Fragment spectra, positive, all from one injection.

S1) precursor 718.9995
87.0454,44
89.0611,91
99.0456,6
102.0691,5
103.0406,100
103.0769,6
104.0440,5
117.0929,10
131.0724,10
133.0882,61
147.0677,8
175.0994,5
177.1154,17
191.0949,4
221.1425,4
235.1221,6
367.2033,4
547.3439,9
Unknown. RT = 623 s

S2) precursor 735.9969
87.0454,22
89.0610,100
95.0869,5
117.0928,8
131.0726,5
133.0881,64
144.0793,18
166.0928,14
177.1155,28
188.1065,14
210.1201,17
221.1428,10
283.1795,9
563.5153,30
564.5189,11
Not annotated. RT = 623 s

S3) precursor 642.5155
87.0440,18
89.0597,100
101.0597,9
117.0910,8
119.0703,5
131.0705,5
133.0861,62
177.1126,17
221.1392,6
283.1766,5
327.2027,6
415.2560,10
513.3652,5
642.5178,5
Peaks explained: 101.0597 C5H9O2+, 89.0597 C4H9O2+, 87.0440 C4H7O2+. C33H72NO10+; most likely C33H68O10 as [M+NH4]+. No structure assigned. RT = 681 s

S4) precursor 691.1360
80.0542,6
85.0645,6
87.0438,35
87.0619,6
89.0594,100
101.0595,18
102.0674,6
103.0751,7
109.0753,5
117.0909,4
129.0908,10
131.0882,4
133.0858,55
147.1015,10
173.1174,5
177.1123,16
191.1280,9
Main product ions: 101.0595 C5H9O2+, 89.0594 C4H9O2+, 87.0438 C4H7O2+. Ion C27H31O21+; neutral C27H30O21, RDBE 13; structure open. RT = 544 s

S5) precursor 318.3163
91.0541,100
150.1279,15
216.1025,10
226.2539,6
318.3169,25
Assigned ions: 226.2539 C15H32N+, 150.1279 C10H16N+, 91.0541 C7H7+. The ion is C22H40N+. Likely class: Benzene and substituted derivatives. RT = 583 s.
Possible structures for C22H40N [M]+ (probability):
  0.20 Benzalkonium, CCCCCCCCCCCCC[N+](C)(C)Cc1ccccc1
  0.06 CCCCCCCCCCC(C)[N+](C)(CC)Cc1ccccc1 (in silico)
  0.74 other

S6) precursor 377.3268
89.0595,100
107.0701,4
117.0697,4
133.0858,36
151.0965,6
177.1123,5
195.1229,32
Main product ions: 195.1229 C8H19O5+, 151.0965 C6H15O4+. C21H45O5+; most likely C21H44O5 as [M+H]+. No structure assigned. Likely class: Organooxygen compounds. RT = 671 s.
Possible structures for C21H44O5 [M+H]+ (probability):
  0.46 2-[2-[2-(2-tridecoxyethoxy)ethoxy]ethoxy]ethanol, CCCCCCCCCCCCCOCCOCCOCCOCCO
  0.03 2-[2-[2-[2-(11-methyldodecoxy)ethoxy]ethoxy]ethoxy]ethanol, CC(C)CCCCCCCCCCOCCOCCOCCOCCO
  0.51 other

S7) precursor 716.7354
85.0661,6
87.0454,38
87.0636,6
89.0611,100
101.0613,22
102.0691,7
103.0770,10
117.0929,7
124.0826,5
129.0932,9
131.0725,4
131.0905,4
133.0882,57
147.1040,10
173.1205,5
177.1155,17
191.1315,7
Not annotated. RT = 571 s

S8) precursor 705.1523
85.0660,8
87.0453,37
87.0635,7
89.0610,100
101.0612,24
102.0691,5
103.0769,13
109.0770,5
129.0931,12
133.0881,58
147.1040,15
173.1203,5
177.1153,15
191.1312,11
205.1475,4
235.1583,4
No annotation. RT = 572 s

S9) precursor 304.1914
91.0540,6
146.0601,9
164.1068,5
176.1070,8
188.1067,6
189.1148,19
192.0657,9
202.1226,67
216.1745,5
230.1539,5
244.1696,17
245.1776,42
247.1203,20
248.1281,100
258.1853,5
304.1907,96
Main product ions: 248.1281 C14H18NO3+, 244.1696 C16H22NO+, 202.1226 C13H16NO+. The ion is C18H26NO3+. RT = 587 s

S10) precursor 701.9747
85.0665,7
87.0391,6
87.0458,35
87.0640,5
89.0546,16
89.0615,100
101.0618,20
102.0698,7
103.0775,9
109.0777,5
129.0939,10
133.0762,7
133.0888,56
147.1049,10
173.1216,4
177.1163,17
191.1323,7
Not annotated. RT = 564 s

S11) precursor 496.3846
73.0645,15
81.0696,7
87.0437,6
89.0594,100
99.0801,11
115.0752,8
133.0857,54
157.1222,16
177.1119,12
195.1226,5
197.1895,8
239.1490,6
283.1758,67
Assigned ions: 283.1758 C12H27O7+, 197.1895 C13H25O+, 157.1222 C9H17O2+, 99.0801 C6H11O+, 89.0594 C4H9O2+, 73.0645 C4H9O+. C25H54NO8+; most likely C25H50O8 as [M+NH4]+. No structure assigned. RT = 611 s

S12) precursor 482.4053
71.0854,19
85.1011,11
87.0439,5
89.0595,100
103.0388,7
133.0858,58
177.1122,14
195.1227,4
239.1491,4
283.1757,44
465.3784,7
Main product ions: 283.1757 C12H27O7+, 71.0854 C5H11+. C25H56NO7+; most likely C25H52O7 as [M+NH4]+. No structure assigned. Likely class: Organooxygen compounds. RT = 651 s.
Possible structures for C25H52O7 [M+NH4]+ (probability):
  0.28 CCCCCCCCCCCCCOCCOCCOCCOCCOCCOCCO
  0.06 CCCCCCCCCCCC(C)OCCOCCOCCOCCOCCOCCO (in silico)
  0.66 other

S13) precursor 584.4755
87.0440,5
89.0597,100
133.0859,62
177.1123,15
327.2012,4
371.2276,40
Peaks explained: 371.2276 C16H35O9+, 89.0597 C4H9O2+. C30H66NO9+; most likely C30H62O9 as [M+NH4]+. No structure assigned. Likely class: Organooxygen compounds. RT = 707 s.
Possible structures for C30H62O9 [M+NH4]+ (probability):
  0.56 CCCCCCCCCCCCCCOCCOCCOCCOCCOCCOCCOCCOCCO
  0.44 other

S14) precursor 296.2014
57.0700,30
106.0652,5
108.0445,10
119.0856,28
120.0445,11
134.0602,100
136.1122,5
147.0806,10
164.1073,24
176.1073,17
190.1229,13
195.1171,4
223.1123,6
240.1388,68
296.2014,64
Main product ions: 240.1388 C16H18NO+, 134.0602 C8H8NO+. The ion is C20H26NO+. RT = 645 s

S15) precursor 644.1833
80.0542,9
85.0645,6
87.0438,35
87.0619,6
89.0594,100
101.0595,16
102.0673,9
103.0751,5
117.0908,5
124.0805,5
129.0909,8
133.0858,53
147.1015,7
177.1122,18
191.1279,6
Fragment formulas: 147.1015 C7H15O3+, 129.0909 C7H13O2+, 101.0595 C5H9O2+, 89.0594 C4H9O2+, 87.0438 C4H7O2+, 85.0645 C5H9O+. Level 4: C27H30O17 | [M+NH4]+. RT = 538 s

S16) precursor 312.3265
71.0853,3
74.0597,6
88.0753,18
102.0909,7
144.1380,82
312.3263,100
Main product ions: 144.1380 C8H18NO+, 102.0909 C5H12NO+, 88.0753 C4H10NO+, 74.0597 C3H8NO+. C20H42NO+; most likely C20H41NO as [M+H]+. No structure assigned. Likely class: Fatty Acyls. RT = 700 s.
Possible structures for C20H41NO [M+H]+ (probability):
  0.47 N-dodecyloctanamide, CCCCCCCCCCCCNC(=O)CCCCCCC
  0.53 other

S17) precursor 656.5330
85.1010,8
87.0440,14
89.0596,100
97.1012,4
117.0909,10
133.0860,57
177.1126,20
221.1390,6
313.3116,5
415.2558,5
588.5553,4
Main product ions: 117.0909 C6H13O2+, 87.0440 C4H7O2+. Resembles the [M+NH4]+ spectrum of Polidocanol (CCCCCCCCCCCCOCCOCCOCCOCCOCCOCCOCCOCCOCCO, m/z 600.4681); the precursor differs by +C4H8. Likely C34H70O10, observed as [M+NH4]+. Probably C4H8 more (longer chain); the site is not known. Treat the relationship as a lead only. RT = 726 s

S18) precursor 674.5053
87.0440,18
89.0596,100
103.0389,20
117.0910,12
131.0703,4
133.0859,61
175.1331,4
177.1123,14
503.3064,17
Fragment formulas: 103.0389 C4H7O3+, 89.0596 C4H9O2+. C33H72NO12+; most likely C33H68O12 as [M+NH4]+. No structure assigned. Likely class: Organooxygen compounds. RT = 626 s.
Possible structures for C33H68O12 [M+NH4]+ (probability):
  0.26 CCCCCCCCCCCOCCOCCOCCOCCOCCOCCOCCOCCOCCOCCOCCO
  0.04 CCCCCCCCCC(C)OCCOCCOCCOCCOCCOCCOCCOCCOCCOCCOCCO (in silico)
  0.70 other

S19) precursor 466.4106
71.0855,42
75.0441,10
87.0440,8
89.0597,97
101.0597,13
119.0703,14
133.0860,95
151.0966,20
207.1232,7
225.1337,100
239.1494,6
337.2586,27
Peaks explained: 337.2586 C17H37O6+, 225.1337 C9H21O6+, 71.0855 C5H11+. C25H56NO6+; most likely C25H52O6 as [M+NH4]+. No structure assigned. RT = 692 s

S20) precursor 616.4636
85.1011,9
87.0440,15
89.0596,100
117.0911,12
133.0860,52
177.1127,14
Fragment formulas: 117.0911 C6H13O2+, 89.0596 C4H9O2+, 87.0440 C4H7O2+, 85.1011 C6H13+. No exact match. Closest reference: Polidocanol, CCCCCCCCCCCCOCCOCCOCCOCCOCCOCCOCCOCCOCCO ([M+NH4]+ 600.4681), shifted by +15.9949 (+O). Formula C30H62O11, [M+NH4]+. Most simply an extra oxygen (hydroxylated or oxidized form), position undetermined. The formula is firmer than the structure. RT = 610 s

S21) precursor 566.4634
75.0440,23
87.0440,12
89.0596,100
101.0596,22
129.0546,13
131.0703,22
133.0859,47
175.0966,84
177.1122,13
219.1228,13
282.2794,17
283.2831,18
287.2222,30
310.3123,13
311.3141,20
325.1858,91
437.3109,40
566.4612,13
Fragments: 437.3109 C22H45O8+, 325.1858 C14H29O8+, 287.2222 C16H31O4+, 175.0966 C8H15O4+. C30H64NO8+; most likely C30H60O8 as [M+NH4]+. No structure assigned. RT = 706 s

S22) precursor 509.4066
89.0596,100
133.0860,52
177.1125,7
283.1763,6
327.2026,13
C27H57O8+; most likely C27H56O8 as [M+H]+. No structure assigned. Likely class: Organooxygen compounds. RT = 669 s.
Possible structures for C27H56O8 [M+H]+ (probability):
  0.17 CCCCCCCCCCCCCOCCOCCOCCOCCOCCOCCOCCO
  0.08 CCCCCCCCCCCC(C)OCCOCCOCCOCCOCCOCCOCCO (in silico)
  0.04 CC(C)CCCCCCCCCCOCCOCCOCCOCCOCCOCCOCCO
  0.71 other

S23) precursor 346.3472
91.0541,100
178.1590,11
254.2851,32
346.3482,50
The ion is C24H44N+. Likely class: Benzene and substituted derivatives. RT = 596 s.
Possible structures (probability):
  0.39 benzyl-dimethyl-pentadecylazanium, CCCCCCCCCCCCCCC[N+](C)(C)Cc1ccccc1 as [M]+
  0.10 N-benzylheptadecan-1-amine, CCCCCCCCCCCCCCCCCNCc1ccccc1 as [M+H]+
  0.03 N-benzyl-N-methylhexadecan-1-amine, CCCCCCCCCCCCCCCCN(C)Cc1ccccc1 as [M+H]+
  0.48 other

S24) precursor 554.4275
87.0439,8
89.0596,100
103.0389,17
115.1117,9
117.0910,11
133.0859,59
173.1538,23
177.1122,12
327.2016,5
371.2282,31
Main product ions: 371.2282 C16H35O9+, 173.1538 C10H21O2+, 117.0910 C6H13O2+, 115.1117 C7H15O+, 103.0389 C4H7O3+, 89.0596 C4H9O2+. C28H60NO9+; most likely C28H56O9 as [M+NH4]+. No structure assigned. Likely class: Organooxygen compounds. RT = 626 s.
Possible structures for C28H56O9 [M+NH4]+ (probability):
  0.27 CCCCCCC=CCCCCOCCOCCOCCOCCOCCOCCOCCOCCO
  0.09 OCCOCCOCCOCCOCCOCCOCCOCCOC1CCCCCCCCCCC1 (in silico)
  0.64 other

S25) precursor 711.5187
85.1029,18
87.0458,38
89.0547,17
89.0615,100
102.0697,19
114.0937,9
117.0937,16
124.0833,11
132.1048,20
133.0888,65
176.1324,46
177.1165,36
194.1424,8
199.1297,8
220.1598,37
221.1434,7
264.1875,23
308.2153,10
No confident match or formula. RT = 600 s

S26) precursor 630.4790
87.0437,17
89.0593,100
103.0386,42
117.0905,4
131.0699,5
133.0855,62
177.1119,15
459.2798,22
Main product ions: 459.2798 C20H43O11+, 103.0386 C4H7O3+, 89.0593 C4H9O2+, 87.0437 C4H7O2+. C31H68NO11+; most likely C31H64O11 as [M+NH4]+. No structure assigned. Likely class: Organooxygen compounds. RT = 627 s.
Possible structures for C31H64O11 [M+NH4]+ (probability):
  0.13 CCCCCCCCCCCOCCOCCOCCOCCOCCOCCOCCOCCOCCOCCO
  0.03 CCCCCCCCCC(C)OCCOCCOCCOCCOCCOCCOCCOCCOCCOCCO (in silico)
  0.84 other

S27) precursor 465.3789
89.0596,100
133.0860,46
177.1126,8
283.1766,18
C25H53O7+; most likely C25H52O7 as [M+H]+. No structure assigned. Likely class: Organooxygen compounds. RT = 670 s.
Possible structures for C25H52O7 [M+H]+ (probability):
  0.18 CCCCCCCCCCCCCOCCOCCOCCOCCOCCOCCO
  0.09 CCCCCCCCCCCC(C)OCCOCCOCCOCCOCCOCCO (in silico)
  0.73 other

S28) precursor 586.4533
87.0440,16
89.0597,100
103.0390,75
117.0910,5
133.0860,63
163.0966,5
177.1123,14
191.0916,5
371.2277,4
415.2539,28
Peaks explained: 103.0390 C4H7O3+, 89.0597 C4H9O2+. C29H64NO10+; most likely C29H60O10 as [M+NH4]+. No structure assigned. Likely class: Organooxygen compounds. RT = 628 s.
Possible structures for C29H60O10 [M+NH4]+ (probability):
  0.17 CCCCCCCCCCCOCCOCCOCCOCCOCCOCCOCCOCCOCCO
  0.05 CCCCCCCCCC(C)OCCOCCOCCOCCOCCOCCOCCOCCOCCO (in silico)
  0.78 other

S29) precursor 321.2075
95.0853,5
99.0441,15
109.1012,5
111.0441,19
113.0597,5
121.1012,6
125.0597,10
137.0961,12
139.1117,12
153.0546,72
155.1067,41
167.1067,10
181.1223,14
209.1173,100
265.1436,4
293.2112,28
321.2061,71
Fragment formulas: 209.1173 C12H17O3+, 153.0546 C8H9O3+. C19H29O4+; most likely C19H28O4 as [M+H]+. No structure assigned. RT = 599 s

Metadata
Organism: Burkholderia
MS platform: Orbitrap ID-X
Sample: extract: XAD resin; method: Orbitrap ID-X LC-MS/MS; medium: M9
Project: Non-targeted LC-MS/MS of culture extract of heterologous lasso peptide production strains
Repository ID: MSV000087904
